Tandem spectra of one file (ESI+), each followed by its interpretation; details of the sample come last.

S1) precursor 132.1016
{41.0376, 58} <C3H5+>
{43.0172, 25} <C2H3O+>
{43.0539, 26} <C3H7+>
{44.0486, 75} <C2H6N+>
{46.0280, 20} <CH4NO+>
{46.9859, 41}
{56.0490, 38} <C3H6N+>
{56.9436, 20}
{59.0485, 17} <C3H7O+>
{62.9809, 24}
{69.0700, 60} <C5H9+>
{74.0234, 32} <C2H4NO2+>
{86.0969, 100} <C5H12N+>
{99.0062, 16}
Annotation: Likely formula C6H13NO2 ([M+H]+, ion C6H14NO2+). Class: Carboxylic acids and derivatives. Confidence 0.96. Retention 1.1 min.
Candidates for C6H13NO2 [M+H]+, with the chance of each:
- Leucine, CC(C)CC(N)C(=O)O 0.17
- Isoleucine, CCC(C)C(N)C(=O)O 0.03
- other 0.80

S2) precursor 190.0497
{61.0271, 2}
{63.0223, 11} <C5H3+>
{65.0377, 5} <C5H5+>
{66.0339, 3}
{89.0380, 100} <C7H5+>
{89.0858, 3}
{90.0403, 5}
{99.0221, 4}
{101.0376, 6} <C8H5+>
{116.0490, 79} <C8H6N+>
{116.1060, 3}
{126.0335, 4}
{144.0450, 31} <C9H6NO+>
Annotation: Level 2: Kynurenic acid | C10H7NO3 | [M+H]+ | c1ccc2[nH]c(C(=O)O)cc(=O)c2c1. Belongs to Quinolines and derivatives. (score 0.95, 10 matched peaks). Retention 1.2 min.

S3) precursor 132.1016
{41.0381, 53} <C3H5+>
{43.0167, 13} <C2H3O+>
{44.0497, 80} <C2H6N+>
{45.9784, 16}
{56.0490, 100} <C3H6N+>
{56.0767, 3}
{56.9407, 19}
{58.0721, 5}
{62.9824, 46}
{63.0053, 3}
{90.9024, 17}
{91.0224, 7}
{102.0462, 10}
Annotation: Likely formula C6H13NO2 ([M+H]+, ion C6H14NO2+). Confidence 0.93. Retention 0.9 min.
Candidates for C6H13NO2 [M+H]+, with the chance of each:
- Leucine, CC(C)CC(N)C(=O)O 0.23
- Isoleucine, CCC(C)C(N)C(=O)O 0.10
- other 0.67

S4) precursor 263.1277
{101.0235, 9} <C4H5O3+>
{138.0547, 7}
{143.0850, 20} <C11H11+>
{145.1010, 17} <C11H13+>
{161.0938, 28}
{171.0801, 94} <C12H11O+>
{171.1159, 8} <C13H15+>
{189.0910, 30} <C12H13O2+>
{199.1109, 10} <C14H15O+>
{207.0213, 9}
{219.1035, 19}
{231.0728, 7}
{245.1177, 41} <C15H17O3+>
{263.1287, 100} <precursor>
Annotation: The ion is C15H19O4+. Confidence 1.00. Retention 0.9 min.

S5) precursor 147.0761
{41.0378, 12} <C3H5+>
{46.0252, 2}
{56.0492, 13} <C3H6N+>
{56.9640, 2}
{64.9776, 9}
{84.0442, 100} <C4H6NO+>
{84.0786, 4}
{85.0280, 3} <C4H5O2+>
{88.0203, 2}
{91.0545, 2}
{117.0650, 2}
{130.0481, 2}
Annotation: Neutral formula C5H10N2O3 ([M+H]+); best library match Glutamine, SMILES N=C(O)CCC(N)C(=O)O. Compound class: Organic acids and derivatives / Carboxylic acids and derivatives. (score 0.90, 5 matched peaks). Retention 1.0 min.

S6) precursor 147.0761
{41.0380, 12} <C3H5+>
{56.0490, 14} <C3H6N+>
{64.9770, 3}
{66.0332, 3}
{82.0653, 3}
{84.0443, 100} <C4H6NO+>
{84.0906, 3}
{85.0280, 4} <C4H5O2+>
{85.0478, 2}
{91.0541, 6}
{102.0538, 2}
{106.0039, 4}
{119.0475, 3}
Annotation: Level 2: Glutamine | C5H10N2O3 | [M+H]+ | N=C(O)CCC(N)C(=O)O. Compound class: Organic acids and derivatives > Carboxylic acids and derivatives. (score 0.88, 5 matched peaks). Retention 1.0 min.

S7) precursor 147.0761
{41.0379, 12} <C3H5+>
{42.0331, 5}
{56.0494, 31} <C3H6N+>
{64.9769, 6}
{69.0338, 3} <C4H5O+>
{84.0439, 100} <C4H6NO+>
{85.0279, 4} <C4H5O2+>
{85.0381, 3}
{90.9019, 3}
{91.0546, 5}
{101.0688, 3}
{102.0546, 4}
{106.0044, 13}
{130.0509, 5}
Annotation: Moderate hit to Glutamine, N=C(O)CCC(N)C(=O)O; C5H10N2O3 as [M+H]+. The formula is firmer than the structure. Ambiguous: Isoglutamine (N=C(O)C(N)CCC(=O)O) fits too. Class: Carboxylic acids and derivatives. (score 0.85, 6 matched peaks). Retention 1.1 min.

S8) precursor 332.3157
{43.0537, 4} <C3H7+>
{56.0492, 9} <C3H6N+>
{57.0693, 7} <C4H9+>
{58.0645, 11} <C3H8N+>
{71.0850, 6} <C5H11+>
{74.0597, 15} <C3H8NO+>
{85.1007, 3} <C6H13+>
{86.0594, 3} <C4H8NO+>
{88.0754, 10} <C4H10NO+>
{118.0864, 5} <C5H12NO2+>
{122.0810, 15} <C4H12NO3+>
{284.2949, 55} <C18H38NO+>
{314.3048, 6} <C19H40NO2+>
{332.3156, 100} <precursor>
Annotation: The ion is C19H42NO3+. Class: Organonitrogen compounds. Confidence 0.97. Retention 1.8 min.
Candidates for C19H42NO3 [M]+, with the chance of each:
- CCCCCCCCCCCCCCC[N+](O)(CCO)CCO (in silico) 0.14
- other 0.86

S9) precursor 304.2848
{43.0535, 6} <C3H7+>
{56.0491, 18} <C3H6N+>
{57.0692, 18} <C4H9+>
{58.0650, 13} <C3H8N+>
{71.0852, 9} <C5H11+>
{74.0592, 22} <C3H8NO+>
{85.1016, 7} <C6H13+>
{86.0598, 6} <C4H8NO+>
{88.0750, 27} <C4H10NO+>
{118.0861, 9} <C5H12NO2+>
{122.0811, 30} <C4H12NO3+>
{256.2630, 95} <C16H34NO+>
{286.2734, 14} <C17H36NO2+>
{304.2849, 100} <precursor>
Annotation: The ion is C17H38NO3+. Class: Organonitrogen compounds. Confidence 0.98. Retention 1.7 min.

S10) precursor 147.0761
{41.0382, 3}
{56.0501, 3} <C3H6N+>
{84.0445, 95} <C4H6NO+>
{84.0817, 9}
{84.9515, 3}
{85.0295, 3}
{86.0940, 2}
{102.0546, 6} <C4H8NO2+>
{106.0035, 12}
{119.0492, 4}
{130.0492, 100} <C5H8NO3+>
{130.0915, 3}
{130.1099, 3}
{147.0750, 4} <precursor>
Annotation: Neutral formula C5H10N2O3 ([M+H]+); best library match Glutamine, SMILES C(CC(=N)O)C(N)C(=O)O. A positional isomer or stereoisomer could give the same spectrum. Class: Organic acids and derivatives > Carboxylic acids and derivatives. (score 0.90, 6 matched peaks). Retention 0.9 min.

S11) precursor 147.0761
{41.0391, 3}
{42.0338, 2}
{62.9805, 4}
{84.0445, 100} <C4H6NO+>
{84.0787, 4}
{85.0104, 3}
{85.0289, 4} <C4H5O2+>
{101.0715, 11} <C4H9N2O+>
{102.0564, 10}
{106.0036, 3}
{119.0478, 8}
{130.0495, 75} <C5H8NO3+>
{131.0513, 3}
{147.0770, 18} <precursor>
Annotation: Level 2: Glutamine | C5H10N2O3 | [M+H]+ | N=C(O)CCC(N)C(=O)O. (Organic acids and derivatives > Carboxylic acids and derivatives). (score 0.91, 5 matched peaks). Retention 1.0 min.

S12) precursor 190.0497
{63.0220, 12} <C5H3+>
{65.0386, 2} <C5H5+>
{68.9647, 4}
{75.0222, 4}
{89.0379, 100} <C7H5+>
{89.0727, 3}
{116.0492, 72} <C8H6N+>
{117.0327, 6}
{130.0647, 3}
{130.8970, 4}
{144.0436, 13} <C9H6NO+>
Annotation: Level 2: Kynurenic acid | C10H7NO3 | [M+H]+ | O=C(O)c1cc(=O)c2ccccc2[nH]1. Compound class: Organoheterocyclic compounds > Quinolines and derivatives. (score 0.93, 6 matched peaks). Retention 1.1 min.

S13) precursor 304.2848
{41.0379, 15} <C3H5+>
{42.0332, 4} <C2H4N+>
{43.0538, 47} <C3H7+>
{44.0489, 5} <C2H6N+>
{45.0331, 8} <C2H5O+>
{56.0492, 48} <C3H6N+>
{57.0697, 44} <C4H9+>
{58.0649, 14} <C3H8N+>
{60.0440, 4}
{71.0851, 12} <C5H11+>
{74.0597, 18} <C3H8NO+>
{88.0754, 100} <C4H10NO+>
{118.0861, 14} <C5H12NO2+>
{256.2634, 8} <C16H34NO+>
Annotation: The ion is C17H38NO3+. Class: Organonitrogen compounds. Confidence 0.98. Retention 1.7 min.
Candidates, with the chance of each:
- dodecyl-bis(2-hydroxyethyl)-(hydroxymethyl)azanium, CCCCCCCCCCCC[N+](CO)(CCO)CCO as [M]+ 0.18
- N,N-bis(2-hydroxyethyl)tridecan-1-amine oxide, CCCCCCCCCCCCC[N+]([O-])(CCO)CCO as [M+H]+ 0.05
- CCCCCCCCCCCCO[N+](C)(CCO)CCO as [M]+ (in silico) 0.04
- other 0.73

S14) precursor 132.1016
{41.0380, 61} <C3H5+>
{42.0327, 49} <C2H4N+>
{43.0529, 23}
{44.0488, 90} <C2H6N+>
{46.0278, 16} <CH4NO+>
{55.9349, 16}
{57.0333, 19} <C3H5O+>
{57.0565, 13}
{62.9831, 19}
{69.0694, 83} <C5H9+>
{73.0649, 19} <C4H9O+>
{74.0232, 100} <C2H4NO2+>
{86.0959, 96} <C5H12N+>
{90.9021, 22}
Annotation: Likely formula C6H13NO2 ([M+H]+, ion C6H14NO2+). Class: Carboxylic acids and derivatives. Confidence 0.97. Retention 0.9 min.
Candidates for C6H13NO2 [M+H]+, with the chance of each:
- Leucine, CC(C)CC(N)C(=O)O 0.17
- Isoleucine, CCC(C)C(N)C(=O)O 0.03
- other 0.80

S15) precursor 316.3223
{41.0378, 22} <C3H5+>
{42.0333, 12} <C2H4N+>
{43.0537, 100} <C3H7+>
{44.0489, 22} <C2H6N+>
{45.0332, 7} <C2H5O+>
{55.0537, 2}
{57.0696, 85} <C4H9+>
{70.0648, 66} <C4H8N+>
{71.0850, 17} <C5H11+>
{85.1007, 3}
{88.0753, 47} <C4H10NO+>
{106.0859, 20} <C4H12NO2+>
Annotation: Likely formula C19H41NO2 ([M+H]+, ion C19H42NO2+). Class: Organonitrogen compounds. Confidence 0.94. Retention 1.7 min.
Candidates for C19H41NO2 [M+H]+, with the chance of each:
- 2-[2-hydroxyethyl(pentadecyl)amino]ethanol, CCCCCCCCCCCCCCCN(CCO)CCO 0.44
- 2-[2-hydroxyethyl(13-methyltetradecyl)amino]ethanol, CC(C)CCCCCCCCCCCCN(CCO)CCO 0.04
- other 0.52

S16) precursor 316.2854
{43.0539, 11} <C3H7+>
{44.0491, 3}
{57.0696, 44} <C4H9+>
{60.0440, 7} <C2H6NO+>
{70.0649, 8} <C4H8N+>
{71.0851, 28} <C5H11+>
{74.0597, 4} <C3H8NO+>
{85.1009, 13} <C6H13+>
{88.0753, 51} <C4H10NO+>
{106.0862, 100} <C4H12NO2+>
{256.2635, 31} <C16H34NO+>
{298.3100, 3}
{316.2846, 23} <precursor>
Annotation: Likely formula C18H37NO3 ([M+H]+, ion C18H38NO3+). Confidence 0.71. Retention 1.7 min.
Candidates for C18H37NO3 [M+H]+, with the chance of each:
- N,N-bis(2-hydroxyethyl)tetradecanamide, CCCCCCCCCCCCCC(=O)N(CCO)CCO 0.25
- other 0.75

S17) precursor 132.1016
{41.0377, 27} <C3H5+>
{42.0333, 14} <C2H4N+>
{43.0174, 38} <C2H3O+>
{44.0491, 56} <C2H6N+>
{46.0288, 22} <CH4NO+>
{62.9825, 18}
{65.9407, 9}
{69.0694, 51} <C5H9+>
{70.9571, 10}
{73.0276, 14} <C3H5O2+>
{74.0234, 100} <C2H4NO2+>
{86.0958, 87} <C5H12N+>
{90.9008, 12}
{100.9685, 9}
Annotation: Likely formula C6H13NO2 ([M+H]+, ion C6H14NO2+). Class: Carboxylic acids and derivatives. Confidence 0.98. Retention 0.9 min.
Candidates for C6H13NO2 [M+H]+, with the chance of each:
- Leucine, CC(C)CC(N)C(=O)O 0.17
- Isoleucine, CCC(C)C(N)C(=O)O 0.03
- other 0.80

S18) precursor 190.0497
{65.0376, 3} <C5H5+>
{68.0128, 2}
{70.9407, 5}
{89.0386, 100} <C7H5+>
{89.0864, 3}
{90.0406, 4}
{116.0495, 76} <C8H6N+>
{126.0323, 2}
{144.0438, 29} <C9H6NO+>
Annotation: Putatively Kynurenic acid (C10H7NO3, [M+H]+): O=C(O)c1cc(=O)c2ccccc2[nH]1. (Organoheterocyclic compounds > Quinolines and derivatives). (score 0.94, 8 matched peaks). Retention 1.3 min.

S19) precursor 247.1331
{43.0168, 16} <C2H3O+>
{126.0210, 12}
{131.0869, 21}
{145.1006, 36} <C11H13+>
{157.1021, 26} <C12H13+>
{159.0779, 12}
{161.0943, 13}
{173.0957, 12} <C12H13O+>
{183.1159, 100} <C14H15+>
{187.1107, 17} <C13H15O+>
{201.1274, 42} <C14H17O+>
{219.1363, 16} <C14H19O2+>
{229.1228, 62} <C15H17O2+>
{238.9799, 13}
Annotation: The ion is C15H19O3+. Confidence 1.00. Retention 1.0 min.

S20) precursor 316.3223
{41.0382, 17} <C3H5+>
{42.0332, 9} <C2H4N+>
{43.0538, 98} <C3H7+>
{44.0491, 18} <C2H6N+>
{45.0331, 7} <C2H5O+>
{55.0540, 5} <C4H7+>
{56.0493, 15} <C3H6N+>
{57.0696, 93} <C4H9+>
{60.0441, 16} <C2H6NO+>
{70.0650, 25} <C4H8N+>
{71.0855, 17} <C5H11+>
{74.0599, 24} <C3H8NO+>
{88.0753, 100} <C4H10NO+>
{106.0860, 10} <C4H12NO2+>
Annotation: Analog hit: 2,2'-(Tetradecylimino)diethanol | CCCCCCCCCCCCCCN(CCO)CCO | [M+H]+ | delta +14.0157 | +CH2. (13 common, 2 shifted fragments) Ion C19H42NO2+, neutral C19H41NO2. Suggests one more CH2 (methylated form or homolog). The scaffold is a hypothesis. Retention 1.7 min.

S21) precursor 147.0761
{41.0383, 21} <C3H5+>
{56.0490, 12} <C3H6N+>
{57.0515, 2}
{84.0444, 100} <C4H6NO+>
{84.0787, 4}
{84.1017, 2}
{91.0550, 2}
{106.0038, 2}
{130.0485, 4}
Annotation: Glutamine, NC(=O)CCC(N)C(=O)O; C5H10N2O3, [M+H]+. No standard was run. Class: Carboxylic acids and derivatives. Confidence 0.93. Retention 0.9 min.
Candidates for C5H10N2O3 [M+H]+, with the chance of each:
- Glutamine, NC(=O)CCC(N)C(=O)O 0.93
- other 0.07

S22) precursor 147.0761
{41.0374, 4} <C3H5+>
{64.9766, 5}
{70.0632, 3}
{80.0013, 4}
{83.0589, 4}
{84.0441, 100} <C4H6NO+>
{84.0888, 3}
{101.0722, 7}
{102.0538, 11} <C4H8NO2+>
{105.9540, 4}
{106.0033, 10}
{130.0490, 58} <C5H8NO3+>
{147.0768, 9} <precursor>
Annotation: Glutamine, NC(=O)CCC(N)C(=O)O; C5H10N2O3, [M+H]+. No standard was run. Class: Carboxylic acids and derivatives. Confidence 0.90. Retention 1.1 min.
Candidates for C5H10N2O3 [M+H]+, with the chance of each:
- Glutamine, NC(=O)CCC(N)C(=O)O 0.90
- other 0.10

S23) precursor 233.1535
{83.0473, 29}
{91.0546, 33} <C7H7+>
{95.0849, 26} <C7H11+>
{105.0696, 27} <C8H9+>
{117.0703, 79} <C9H9+>
{119.0847, 43} <C9H11+>
{131.0852, 45} <C10H11+>
{143.0867, 26}
{145.1008, 54} <C11H13+>
{157.0991, 24}
{158.1073, 29}
{159.1161, 100} <C12H15+>
{160.1243, 27} <C12H16+•>
{173.0961, 38} <C12H13O+>
Annotation: The ion is C15H21O2+. Confidence 1.00. Retention 1.5 min.

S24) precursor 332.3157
{56.0494, 10} <C3H6N+>
{57.0695, 10} <C4H9+>
{58.0650, 9} <C3H8N+>
{71.0855, 6} <C5H11+>
{74.0595, 13} <C3H8NO+>
{86.0585, 3}
{88.0753, 7} <C4H10NO+>
{118.0855, 6} <C5H12NO2+>
{122.0807, 17} <C4H12NO3+>
{269.0787, 7}
{284.2947, 55} <C18H38NO+>
{285.2978, 3}
{314.3056, 9} <C19H40NO2+>
{332.3162, 100} <precursor>
Annotation: The ion is C19H42NO3+. Class: Organonitrogen compounds. Confidence 0.97. Retention 1.8 min.

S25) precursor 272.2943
{41.0381, 17} <C3H5+>
{43.0537, 100} <C3H7+>
{44.0489, 48} <C2H6N+>
{45.0330, 4} <C2H5O+>
{57.0693, 62} <C4H9+>
{58.0731, 3}
{62.0596, 15} <C2H8NO+>
{71.0853, 18} <C5H11+>
{84.9592, 4}
{109.0641, 2}
{119.0832, 3}
Annotation: Likely formula C17H37NO ([M+H]+, ion C17H38NO+). Confidence 0.92. Retention 1.8 min.
Candidates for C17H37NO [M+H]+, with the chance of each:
- CCCCCCCCCCCCCC(C)NCCO (in silico) 0.10
- other 0.90

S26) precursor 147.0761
{41.0382, 12} <C3H5+>
{44.0128, 2}
{56.0492, 10} <C3H6N+>
{64.9779, 3}
{66.0469, 2}
{84.0442, 100} <C4H6NO+>
{91.0538, 10}
{106.0039, 6}
{119.0498, 4}
{130.0482, 2}
Annotation: Neutral formula C5H10N2O3 ([M+H]+); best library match Glutamine, SMILES C(=O)(O)C(N)CCC(=N)O. (Carboxylic acids and derivatives). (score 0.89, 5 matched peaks). Retention 1.3 min.

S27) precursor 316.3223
{43.0537, 2} <C3H7+>
{44.0489, 1}
{57.0696, 6} <C4H9+>
{70.0648, 3}
{71.0854, 3} <C5H11+>
{85.1007, 2} <C6H13+>
{88.0753, 11}
{102.0908, 1}
{106.0859, 23}
{272.2946, 1}
{298.3103, 5} <C19H40NO+>
{316.3222, 100} <precursor>
Annotation: The ion is C19H42NO2+. Confidence 1.00. Retention 1.8 min.

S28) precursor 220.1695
{45.0322, 1}
{118.0657, 13} <C8H8N+>
{132.0813, 4} <C9H10N+>
{134.0952, 2} <C9H12N+>
{146.0942, 2}
{162.0912, 6} <C10H12NO+>
{176.1065, 8} <C11H14NO+>
{176.1427, 30} <C12H18N+>
{177.1161, 4}
{177.1481, 3}
{189.1502, 2}
{190.1218, 3} <C12H16NO+>
{202.1572, 3} <C14H20N+>
{220.1697, 100} <precursor>
Annotation: Likely formula C14H21NO ([M+H]+, ion C14H22NO+). Confidence 0.95. Retention 1.3 min.
Candidates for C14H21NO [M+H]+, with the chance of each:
- 4-(4-butylphenyl)morpholine, CCCCc1ccc(N2CCOCC2)cc1 0.14
- 4-[4-(2-methylpropyl)phenyl]morpholine, CC(C)Cc1ccc(N2CCOCC2)cc1 0.05
- 4-[3-(2-methylpropyl)phenyl]morpholine, CC(C)Cc1cccc(N2CCOCC2)c1 0.04
- other 0.77

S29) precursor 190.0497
{60.9849, 3}
{63.0231, 4} <C5H3+>
{65.0387, 6} <C5H5+>
{68.9640, 12}
{82.9794, 5}
{88.8720, 3}
{89.0384, 99} <C7H5+>
{89.0816, 2}
{105.0706, 2}
{116.0485, 100} <C8H6N+>
{116.1061, 9}
{117.0317, 8}
{132.0788, 4}
{144.0442, 33} <C9H6NO+>
Annotation: Kynurenic acid, C10H7NO3, [M+H]+, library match (level 2). SMILES O=C(O)c1cc(=O)c2ccccc2[nH]1. Class: Organoheterocyclic compounds / Quinolines and derivatives. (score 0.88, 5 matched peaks). Retention 1.1 min.

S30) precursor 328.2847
{41.0389, 7} <C3H5+>
{42.0332, 8} <C2H4N+>
{43.0177, 7} <C2H3O+>
{43.0536, 6} <C3H7+>
{55.0170, 6} <C3H3O+>
{55.0541, 21} <C4H7+>
{56.0491, 27} <C3H6N+>
{60.0438, 66} <C2H6NO+>
{67.0538, 25} <C5H7+>
{69.0697, 7} <C5H9+>
{74.0596, 100} <C3H8NO+>
{81.0690, 11} <C6H9+>
{82.0650, 12} <C5H8N+>
{93.0693, 6} <C7H9+>
Annotation: Likely formula C19H37NO3 ([M+H]+, ion C19H38NO3+). Confidence 0.97. Retention 1.8 min.

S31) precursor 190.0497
{63.0236, 3} <C5H3+>
{67.9796, 3}
{72.9855, 8}
{89.0383, 100} <C7H5+>
{89.0885, 4}
{101.0380, 4} <C8H5+>
{116.0480, 26}
{131.0719, 5}
{144.0442, 20} <C9H6NO+>
{145.0456, 2}
Annotation: Kynurenic acid, C10H7NO3, [M+H]+, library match (level 2). SMILES [nH]1c(C(=O)O)cc(=O)c2ccccc12. Class: Organoheterocyclic compounds / Quinolines and derivatives. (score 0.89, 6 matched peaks). Retention 1.0 min.

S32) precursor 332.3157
{43.0534, 8} <C3H7+>
{44.0485, 9} <C2H6N+>
{56.0491, 33} <C3H6N+>
{57.0693, 30} <C4H9+>
{58.0646, 22} <C3H8N+>
{71.0850, 15} <C5H11+>
{74.0594, 39} <C3H8NO+>
{85.1007, 16} <C6H13+>
{86.0592, 6} <C4H8NO+>
{88.0761, 10} <C4H10NO+>
{122.0808, 73} <C4H12NO3+>
{270.2785, 9} <C17H36NO+>
{284.2944, 36} <C18H38NO+>
{332.3149, 100} <precursor>
Annotation: The ion is C19H42NO3+. Class: Organonitrogen compounds. Confidence 0.95. Retention 1.8 min.
Candidates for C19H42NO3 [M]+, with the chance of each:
- CCCCCCCCCCCCCCC[N+](O)(CCO)CCO (in silico) 0.15
- other 0.85

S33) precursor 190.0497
{41.0389, 2}
{63.0223, 3} <C5H3+>
{68.9645, 2}
{89.0382, 100} <C7H5+>
{89.0848, 3}
{90.0389, 4}
{116.0488, 74} <C8H6N+>
{116.1052, 2}
{126.0336, 5}
{144.0443, 31} <C9H6NO+>
Annotation: C10H7NO3, seen as [M+H]+. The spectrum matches Kynurenic acid, O=C(O)c1cc(=O)c2ccccc2[nH]1 (MSI level 2). (Organoheterocyclic compounds > Quinolines and derivatives). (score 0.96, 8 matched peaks). Retention 1.2 min.

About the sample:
Organism: Thapsia garganica
Preparation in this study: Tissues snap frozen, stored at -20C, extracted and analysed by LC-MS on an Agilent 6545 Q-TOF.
Study: Thapsia Chemical Defense
